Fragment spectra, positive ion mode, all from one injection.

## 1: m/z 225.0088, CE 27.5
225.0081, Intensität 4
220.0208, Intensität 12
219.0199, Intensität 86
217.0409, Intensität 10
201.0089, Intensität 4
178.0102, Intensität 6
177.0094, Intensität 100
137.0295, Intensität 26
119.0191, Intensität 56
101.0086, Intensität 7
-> Not annotated.

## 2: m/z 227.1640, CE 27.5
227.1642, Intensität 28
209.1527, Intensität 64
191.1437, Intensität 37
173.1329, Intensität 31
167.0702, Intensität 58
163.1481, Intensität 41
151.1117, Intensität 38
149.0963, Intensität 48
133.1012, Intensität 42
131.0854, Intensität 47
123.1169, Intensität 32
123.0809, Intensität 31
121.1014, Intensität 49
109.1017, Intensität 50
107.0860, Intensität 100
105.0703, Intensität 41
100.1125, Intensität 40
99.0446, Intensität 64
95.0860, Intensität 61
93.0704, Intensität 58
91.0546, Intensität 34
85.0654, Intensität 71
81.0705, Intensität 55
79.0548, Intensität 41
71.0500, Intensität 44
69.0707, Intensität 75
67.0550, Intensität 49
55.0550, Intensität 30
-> C13H23O3+; most likely C13H22O3 as [M+H]+. No structure assigned.

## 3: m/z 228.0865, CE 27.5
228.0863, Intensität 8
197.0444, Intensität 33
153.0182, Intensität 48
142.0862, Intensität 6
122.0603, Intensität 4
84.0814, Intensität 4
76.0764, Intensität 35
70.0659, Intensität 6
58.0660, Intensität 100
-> Assigned ions: 197.0444 C9H9O5+, 153.0182 C7H5O4+, 142.0862 C7H12NO2+, 76.0764 C3H10NO+, 70.0659 C4H8N+, 58.0660 C3H8N+. C10H14NO5+; most likely C10H13NO5 as [M+H]+. No structure assigned.
Possible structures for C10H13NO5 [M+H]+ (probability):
3,4,5-trihydroxy-N-(2-hydroxyethyl)-N-methylbenzamide, CN(CCO)C(=O)c1cc(O)c(O)c(O)c1 (0.12)
CNCCOC(=O)c1cc(O)c(O)c(O)c1 (in silico) (0.08)
none of these (0.80)

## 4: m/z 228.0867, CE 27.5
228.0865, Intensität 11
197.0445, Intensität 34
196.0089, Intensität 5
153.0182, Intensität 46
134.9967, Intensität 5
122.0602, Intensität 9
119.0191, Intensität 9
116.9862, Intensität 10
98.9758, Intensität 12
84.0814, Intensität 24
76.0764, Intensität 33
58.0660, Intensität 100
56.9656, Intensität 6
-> Peaks explained: 197.0445 C9H9O5+, 153.0182 C7H5O4+, 58.0660 C3H8N+. C10H14NO5+; most likely C10H13NO5 as [M+H]+. No structure assigned.
Possible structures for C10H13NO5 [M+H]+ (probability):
3,4,5-trihydroxy-N-(2-hydroxyethyl)-N-methylbenzamide, CN(CCO)C(=O)c1cc(O)c(O)c(O)c1 (0.12)
CNCCOC(=O)c1cc(O)c(O)c(O)c1 (in silico) (0.08)
none of these (0.80)

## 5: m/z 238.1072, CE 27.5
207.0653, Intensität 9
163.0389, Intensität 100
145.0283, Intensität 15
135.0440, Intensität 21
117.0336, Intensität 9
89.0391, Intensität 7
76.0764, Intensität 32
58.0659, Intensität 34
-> Fragments: 163.0389 C9H7O3+, 58.0659 C3H8N+. C12H16NO4+; most likely C12H15NO4 as [M+H]+. No structure assigned. Class: Cinnamic acids and derivatives.
Possible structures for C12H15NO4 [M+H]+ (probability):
CNCCOC(=O)C=Cc1ccc(O)c(O)c1 (in silico) (0.20)
none of these (0.80)

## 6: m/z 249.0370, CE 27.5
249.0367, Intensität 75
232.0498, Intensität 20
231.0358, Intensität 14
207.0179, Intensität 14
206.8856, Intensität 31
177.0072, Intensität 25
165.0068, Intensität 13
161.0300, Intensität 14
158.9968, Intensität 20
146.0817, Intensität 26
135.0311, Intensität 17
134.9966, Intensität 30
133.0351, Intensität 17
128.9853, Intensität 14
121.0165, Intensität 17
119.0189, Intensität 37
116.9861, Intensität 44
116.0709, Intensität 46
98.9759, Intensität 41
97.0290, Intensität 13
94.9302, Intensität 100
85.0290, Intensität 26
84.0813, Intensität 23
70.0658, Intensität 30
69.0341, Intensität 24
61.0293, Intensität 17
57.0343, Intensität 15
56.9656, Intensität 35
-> No annotation.

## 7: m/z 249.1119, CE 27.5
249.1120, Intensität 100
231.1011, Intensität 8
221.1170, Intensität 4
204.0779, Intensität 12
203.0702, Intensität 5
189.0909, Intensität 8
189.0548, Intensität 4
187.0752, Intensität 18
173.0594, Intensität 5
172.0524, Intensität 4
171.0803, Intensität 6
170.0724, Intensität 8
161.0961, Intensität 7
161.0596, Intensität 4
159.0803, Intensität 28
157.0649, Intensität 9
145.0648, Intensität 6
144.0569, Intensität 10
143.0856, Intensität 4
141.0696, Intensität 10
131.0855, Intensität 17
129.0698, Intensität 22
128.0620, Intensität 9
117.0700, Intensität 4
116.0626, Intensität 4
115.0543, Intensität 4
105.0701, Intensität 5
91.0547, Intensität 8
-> Main product ions: 187.0752 C12H11O2+, 159.0803 C11H11O+, 131.0855 C10H11+, 129.0698 C10H9+. The ion is C14H17O4+.

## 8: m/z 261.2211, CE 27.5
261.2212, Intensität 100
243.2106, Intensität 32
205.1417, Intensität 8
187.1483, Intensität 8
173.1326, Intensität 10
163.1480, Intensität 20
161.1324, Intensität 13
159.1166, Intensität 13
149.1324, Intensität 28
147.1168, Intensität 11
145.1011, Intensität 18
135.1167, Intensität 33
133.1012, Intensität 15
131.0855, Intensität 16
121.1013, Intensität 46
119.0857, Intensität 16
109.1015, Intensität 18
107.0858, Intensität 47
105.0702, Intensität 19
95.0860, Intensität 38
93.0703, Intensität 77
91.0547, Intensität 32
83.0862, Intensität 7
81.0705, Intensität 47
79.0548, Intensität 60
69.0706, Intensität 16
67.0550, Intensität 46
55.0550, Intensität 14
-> Assigned ions: 93.0703 C7H9+, 79.0548 C6H7+. The ion is C18H29O+.

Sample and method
Organism listed for the study: Cheniella glauca
Instrument: Q Exactive
Study: Reference metabolome of Cheniella glauca, several tissues, redundant spectra removed
